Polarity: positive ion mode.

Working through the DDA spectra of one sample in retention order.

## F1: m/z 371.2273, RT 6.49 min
86.0964, 4 | 87.0441, 4 (C4H7O2+)
89.0597, 100 (C4H9O2+ from *CCOCCO) | 107.0703, 3
133.0859, 59 (C6H13O3+ from *CCOCCOCCO) | 177.1121, 14 (C8H17O4+ from *CCOCCOCCOCCO)
371.2315, 3 (C16H35O9+ precursor)
ID: Best structure, with high confidence: Octaethylene glycol, OCCOCCOCCOCCOCCOCCOCCOCCO (C16H34O9, [M+H]+).
Structure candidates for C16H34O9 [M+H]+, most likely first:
Octaethylene glycol, OCCOCCOCCOCCOCCOCCOCCOCCO 92%
none of these 8%

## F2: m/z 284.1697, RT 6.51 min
86.0965, 3 | 89.0597, 100 (C4H9O2+)
103.0752, 4 | 133.0859, 71 (C6H13O3+)
151.0965, 7 (C6H15O4+) | 177.1120, 11 (C8H17O4+)
195.1229, 5 (C8H19O5+) | 239.1489, 83 (C10H23O6+)
267.1436, 9 (C11H23O7+) | 267.1795, 5
ID: Likely formula C11H22O7 ([M+NH4]+, ion C11H26NO7+).
Structure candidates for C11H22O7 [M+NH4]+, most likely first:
O=COCCOCCOCCOCCOCCO (in silico) 21%
none of these 79%

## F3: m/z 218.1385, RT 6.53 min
99.0440, 28 (C5H7O2+) | 123.0804, 5 (C8H11O+)
125.0598, 4 | 127.0753, 6 (C7H11O2+)
137.0960, 6 (C9H13O+) | 141.0909, 4
147.0804, 3 | 155.1066, 13 (C9H15O2+)
165.0910, 24 (C10H13O2+) | 183.1016, 100 (C10H15O3+)
ID: The ion is C10H20NO4+.

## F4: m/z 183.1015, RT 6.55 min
93.0699, 32 (C7H9+) | 95.0855, 40 (C7H11+)
97.0648, 35 (C6H9O+) | 99.0440, 98 (C5H7O2+)
123.0804, 66 (C8H11O+) | 125.0597, 100 (C7H9O2+)
137.0961, 67 (C9H13O+) | 155.1066, 42 (C9H15O2+)
165.0910, 89 (C10H13O2+) | 183.1026, 57 (C10H15O3+ precursor)
ID: The ion is C10H15O3+.

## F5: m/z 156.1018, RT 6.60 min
83.0856, 100 (C6H11+) | 86.0965, 22 (C5H12N+)
93.0699, 28 (C7H9+) | 95.0855, 19 (C7H11+)
110.0964, 32 (C7H12N+) | 111.0804, 100 (C7H11O+)
128.1069, 36 (C7H14NO+) | 138.0912, 16 (C8H12NO+)
139.0753, 65 (C8H11O2+) | 156.1017, 43 (C8H14NO2+ precursor)
ID: The ion is C8H14NO2+.

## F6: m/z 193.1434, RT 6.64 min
93.0699, 11 (C7H9+) | 99.0805, 8 (C6H11O+)
105.0696, 8 (C8H9+) | 117.0910, 100 (C6H13O2+)
133.1011, 20 | 135.0805, 33
137.0708, 16 | 151.0865, 22
161.0597, 10 | 175.1116, 8
ID: Likely formula C9H20O4 ([M+H]+, ion C9H21O4+).

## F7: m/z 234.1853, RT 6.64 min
160.1121, 18 (C11H14N+) | 161.1199, 2
174.1277, 2 | 216.1748, 100 (C15H22N+)
234.1851, 45 (C15H24NO+ precursor)
ID: Likely formula C15H23NO ([M+H]+, ion C15H24NO+).
Structure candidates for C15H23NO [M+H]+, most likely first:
Cananodine, Cc1ccc2c(n1)CC(C(C)(C)O)CCC2C 10%
none of these 90%

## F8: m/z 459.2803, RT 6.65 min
86.0965, 9 | 87.0442, 7 (C4H7O2+)
89.0598, 100 (C4H9O2+ from *CCOCCO) | 107.0702, 2
131.0703, 2 | 133.0859, 56 (C6H13O3+ from *CCOCCOCCO)
177.1120, 14 (C8H17O4+ from *CCOCCOCCOCCO) | 447.3471, 2
459.2824, 2 (C20H43O11+ precursor)
ID: Best structure, with high confidence: decaethylene glycol, OCCOCCOCCOCCOCCOCCOCCOCCOCCOCCO (C20H42O11, [M+H]+). Class: Organooxygen compounds.
Structure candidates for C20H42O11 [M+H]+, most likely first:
decaethylene glycol, OCCOCCOCCOCCOCCOCCOCCOCCOCCOCCO 91%
none of these 9%

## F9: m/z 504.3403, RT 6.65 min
84.0807, 5 | 86.0965, 21
87.0441, 6 (C4H7O2+) | 89.0597, 100 (C4H9O2+)
120.0807, 11 | 129.1024, 6
133.0859, 89 (C6H13O3+) | 177.1121, 32 (C8H17O4+)
459.2798, 30 (C20H43O11+) | 504.3430, 14 (C22H50NO11+ precursor)
ID: The ion is C22H50NO11+.

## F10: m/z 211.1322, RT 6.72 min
95.0491, 34 (C6H7O+) | 99.0440, 100 (C5H7O2+)
109.0648, 26 (C7H9O+) | 133.1011, 9 (C10H13+)
135.0804, 18 (C9H11O+) | 149.0597, 9 (C9H9O2+)
151.1118, 13 (C10H15O+) | 153.0909, 15 (C9H13O2+)
169.0979, 11 | 169.1222, 28 (C10H17O2+)
ID: The ion is C12H19O3+.

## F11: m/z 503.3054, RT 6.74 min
86.0965, 7 | 87.0441, 9 (C4H7O2+)
89.0597, 100 (C4H9O2+ from *CCOCCO) | 120.0810, 3
131.0702, 3 (C6H11O3+) | 133.0859, 56 (C6H13O3+ from *CCOCCOCCO)
177.1121, 14 (C8H17O4+ from *CCOCCOCCOCCO) | 447.3474, 2
ID: Neutral formula C22H46O12 ([M+H]+); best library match undecaethylene glycol, SMILES OCCOCCOCCOCCOCCOCCOCCOCCOCCOCCOCCO.

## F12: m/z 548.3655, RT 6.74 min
84.0807, 8 | 86.0965, 26
87.0440, 9 (C4H7O2+) | 89.0597, 100 (C4H9O2+)
120.0807, 12 | 129.1024, 9
133.0858, 77 (C6H13O3+) | 177.1121, 29 (C8H17O4+)
503.3056, 18 (C22H47O12+) | 548.3610, 12 (C24H54NO12+ precursor)
ID: The ion is C24H54NO12+.

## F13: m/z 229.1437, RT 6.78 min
95.0492, 69 (C6H7O+) | 99.0441, 100 (C5H7O2+)
109.0648, 27 (C7H9O+) | 113.0346, 19
141.1021, 26 | 151.1118, 16 (C10H15O+)
153.0909, 29 (C9H13O2+) | 169.0975, 29
169.1220, 33 (C10H17O2+) | 211.1079, 50
ID: Likely formula C12H20O4 ([M+H]+, ion C12H21O4+).

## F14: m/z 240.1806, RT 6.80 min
89.0597, 5 (C4H9O2+ from *COCCOC) | 103.0754, 100 (C5H11O2+ from *CCOCCOC)
133.0861, 3 | 147.1015, 18 (C7H15O3+ from *CCOCCOCCOC)
223.1543, 13 (C10H23O5+)
ID: Best structure, with high confidence: Tetraglyme, COCCOCCOCCOCCOC (C10H22O5, [M+NH4]+).
Structure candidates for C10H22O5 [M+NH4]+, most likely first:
Tetraglyme, COCCOCCOCCOCCOC 97%
none of these 3%

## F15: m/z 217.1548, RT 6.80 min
85.0398, 43 (C3H5N2O+) | 89.0346, 52 (C2H5N2O2+)
93.0700, 15 (C7H9+) | 121.1012, 20 (C9H13+)
128.1433, 16 (C8H18N+) | 138.1278, 18 (C9H16N+)
139.1116, 31 (C9H15O+) | 156.1384, 100 (C9H18NO+)
199.1445, 19 (C10H19N2O2+) | 217.1550, 92 (C10H21N2O3+ precursor)
ID: The ion is C10H21N2O3+.

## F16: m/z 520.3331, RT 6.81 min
87.0441, 10 (C4H7O2+) | 89.0597, 100 (C4H9O2+ from *CCOCCO)
131.0702, 3 (C6H11O3+) | 133.0859, 71 (C6H13O3+ from *CCOCCOCCO)
175.0964, 2 (C8H15O4+) | 177.1121, 21 (C8H17O4+ from *CCOCCOCCOCCO)
221.1386, 3 (C10H21O5+ from *CCOCCOCCOCCOCCO) | 503.3060, 12 (C22H47O12+)
ID: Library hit: undecaethylene glycol; C22H46O12; [M+NH4]+; OCCOCCOCCOCCOCCOCCOCCOCCOCCOCCOCCO.

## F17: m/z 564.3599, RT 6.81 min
87.0441, 11 (C4H7O2+) | 89.0597, 100 (C4H9O2+ from *CCOCCO)
107.0703, 2 | 131.0703, 4 (C6H11O3+)
133.0859, 70 (C6H13O3+ from *CCOCCOCCO) | 175.0964, 3 (C8H15O4+)
177.1121, 20 (C8H17O4+ from *CCOCCOCCOCCO) | 221.1384, 3 (C10H21O5+ from *CCOCCOCCOCCOCCO)
447.3474, 2 | 547.3323, 8 (C24H51O13+)
ID: Level 2: dodecaethylene glycol | C24H50O13 | [M+NH4]+ | C(O)COCCOCCOCCOCCOCCOCCOCCOCCOCCOCCOCCO

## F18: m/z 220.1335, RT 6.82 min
139.0753, 4 (C8H11O2+) | 148.0753, 2 (C9H10NO+)
149.0836, 7 (C9H11NO+•) | 160.0757, 10 (C10H10NO+)
167.0703, 4 | 177.0784, 17 (C10H11NO2+•)
178.0862, 18 (C10H12NO2+) | 197.0486, 1
215.0589, 1 | 220.1333, 100 (C13H18NO2+ precursor)
ID: Likely formula C13H17NO2 ([M+H]+, ion C13H18NO2+).

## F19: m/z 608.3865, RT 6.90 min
86.0965, 2 | 87.0441, 13 (C4H7O2+)
89.0598, 100 (C4H9O2+) | 131.0702, 4
133.0859, 67 (C6H13O3+) | 175.0966, 3
177.1122, 19 (C8H17O4+) | 221.1385, 3 (C10H21O5+)
447.3470, 2 | 591.3587, 6
ID: Level 3: C26H54O14 | [M+NH4]+ | HO-PEG13-OH or isomer | OCCOCCOCCOCCOCCOCCOCCOCCOCCOCCOCCOCCOCCO

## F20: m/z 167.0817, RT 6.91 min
83.0605, 44 (C4H7N2+) | 84.0445, 26 (C4H6NO+)
84.9598, 50 | 102.9702, 12
120.9808, 6 | 125.0709, 100 (C6H9N2O+)
143.9968, 3 | 167.0815, 4 (C8H11N2O2+ precursor)
ID: The ion is C8H11N2O2+.
Structure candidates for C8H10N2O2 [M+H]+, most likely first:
N-(5-acetyl-1H-pyrrol-3-yl)acetamide, CC(=O)Nc1c[nH]c(C(C)=O)c1 8%
1-(4-acetylpyrazin-1-yl)ethanone, CC(=O)N1C=CN(C(C)=O)C=C1 7%
none of these 85%

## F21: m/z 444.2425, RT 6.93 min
86.0966, 22 | 89.0598, 63 (C4H9O2+)
99.0440, 27 (C5H7O2+) | 133.0860, 39 (C6H13O3+)
145.0496, 100 (C6H9O4+) | 189.0758, 20 (C8H13O5+)
233.1021, 25 (C10H17O6+) | 277.1277, 13
327.2016, 10 (C14H31O8+) | 409.2086, 13 (C18H33O10+)
ID: The ion is C18H38NO11+.

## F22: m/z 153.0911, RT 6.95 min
79.0544, 24 (C6H7+) | 81.0700, 17 (C6H9+)
89.0021, 28 | 93.0699, 38 (C7H9+)
95.0492, 46 (C6H7O+) | 98.0072, 17
107.0855, 37 (C8H11+) | 111.0805, 100 (C7H11O+)
135.0804, 43 (C9H11O+) | 153.0911, 84 (C9H13O2+ precursor)
ID: The ion is C9H13O2+.

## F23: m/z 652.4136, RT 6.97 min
86.0966, 4 | 87.0441, 15 (C4H7O2+)
89.0598, 100 (C4H9O2+) | 107.0702, 2
131.0704, 5 (C6H11O3+) | 133.0859, 67 (C6H13O3+)
175.0965, 3 (C8H15O4+) | 177.1122, 19 (C8H17O4+)
221.1389, 3 (C10H21O5+) | 635.3842, 5
ID: Tentative: HO-PEG14-OH (C28H58O15, [M+NH4]+), C(COCCOCCO)OCCOCCOCCOCCOCCOCCOCCOCCOCCOCCOCCO, or a close isomer.

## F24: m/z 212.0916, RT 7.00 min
99.0440, 48 (C5H7O2+) | 110.0601, 100 (C6H8NO+)
127.0390, 39 (C6H7O3+) | 128.0706, 77 (C6H10NO2+)
152.0703, 16 (C8H10NO2+) | 166.0865, 9 (C9H12NO2+)
166.1225, 9 | 167.1066, 11
170.0811, 89 (C8H12NO3+) | 194.1167, 14
ID: Likely formula C10H13NO4 ([M+H]+, ion C10H14NO4+).

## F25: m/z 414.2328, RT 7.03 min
89.0598, 37 (C4H9O2+) | 99.0441, 37 (C5H7O2+)
115.0390, 12 (C5H7O3+) | 133.0860, 20 (C6H13O3+)
159.0654, 100 (C7H11O4+) | 203.0915, 21 (C9H15O5+)
247.1176, 22 | 283.1748, 17 (C12H27O7+)
291.1434, 13 | 379.1967, 29 (C17H31O9+)
ID: Likely formula C17H32O10 ([M+NH4]+, ion C17H36NO10+).
Structure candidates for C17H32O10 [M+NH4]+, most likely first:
O=C(O)CCCC(=O)OCCOCCOCCOCCOCCOCCO (in silico) 16%
none of these 84%

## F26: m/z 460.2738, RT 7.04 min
86.0965, 15 | 87.0442, 5 (C4H7O2+)
89.0598, 100 (C4H9O2+) | 99.0441, 5 (C5H7O2+)
120.0807, 7 | 133.0860, 69 (C6H13O3+)
143.0706, 7 (C7H11O3+) | 177.1123, 20 (C8H17O4+)
205.1072, 9 (C9H17O5+) | 415.2532, 15 (C18H39O10+)
ID: Likely formula C19H38O11 ([M+NH4]+, ion C19H42NO11+).
Structure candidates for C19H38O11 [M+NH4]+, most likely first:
O=COCCOCCOCCOCCOCCOCCOCCOCCOCCO (in silico) 18%
O=C(O)CCOCCOCCOCCOCCOCCOCCOCCOCCO 12%
none of these 70%

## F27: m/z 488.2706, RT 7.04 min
86.0965, 14 | 89.0598, 73 (C4H9O2+)
99.0441, 32 (C5H7O2+) | 133.0860, 47 (C6H13O3+)
145.0496, 100 (C6H9O4+) | 177.1125, 13 (C8H17O4+)
189.0757, 22 (C8H13O5+) | 233.1021, 28 (C10H17O6+)
277.1277, 15 | 453.2332, 13 (C20H37O11+)
ID: Likely formula C20H38O12 ([M+NH4]+, ion C20H42NO12+).
Structure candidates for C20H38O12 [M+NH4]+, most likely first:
O=C(O)CCC(=O)OCCOCCOCCOCCOCCOCCOCCOCCO (in silico) 19%
none of these 81%

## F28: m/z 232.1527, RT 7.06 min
97.1012, 6 (C7H13+) | 106.0651, 21 (C7H8N+)
107.0854, 4 | 124.1119, 8 (C8H14N+)
125.0960, 6 (C8H13O+) | 133.1010, 6 (C10H13+)
168.1385, 4 (C10H18NO+) | 196.1332, 65 (C11H18NO2+)
214.1438, 100 (C11H20NO3+) | 215.1279, 5 (C11H19O4+)
ID: The ion is C11H22NO4+.

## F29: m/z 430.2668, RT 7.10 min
86.0966, 5 | 87.0442, 100 (C4H7O2+)
89.0598, 16 (C4H9O2+) | 131.0704, 3
133.0860, 10 (C6H13O3+) | 136.0619, 5
177.1125, 3 | 219.1224, 2
413.2379, 4
ID: Likely formula C18H36O10 ([M+NH4]+, ion C18H40NO10+).
Structure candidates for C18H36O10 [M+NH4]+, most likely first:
CC(=O)OCCOCCOCCOCCOCCOCCOCCOCCO (in silico) 19%
OCCOCCOCCOC=COCCOCCOCCOCCOCCO 4%
none of these 77%

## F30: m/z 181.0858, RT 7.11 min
93.0700, 56 (C7H9+) | 107.0857, 36 (C8H11+)
111.0806, 35 (C7H11O+) | 121.1011, 32
123.0805, 32 (C8H11O+) | 135.0806, 100 (C9H11O+)
139.0752, 45 (C8H11O2+) | 153.0911, 60 (C9H13O2+)
163.0867, 35 | 181.0854, 37 (C10H13O3+ precursor)
ID: The ion is C10H13O3+.
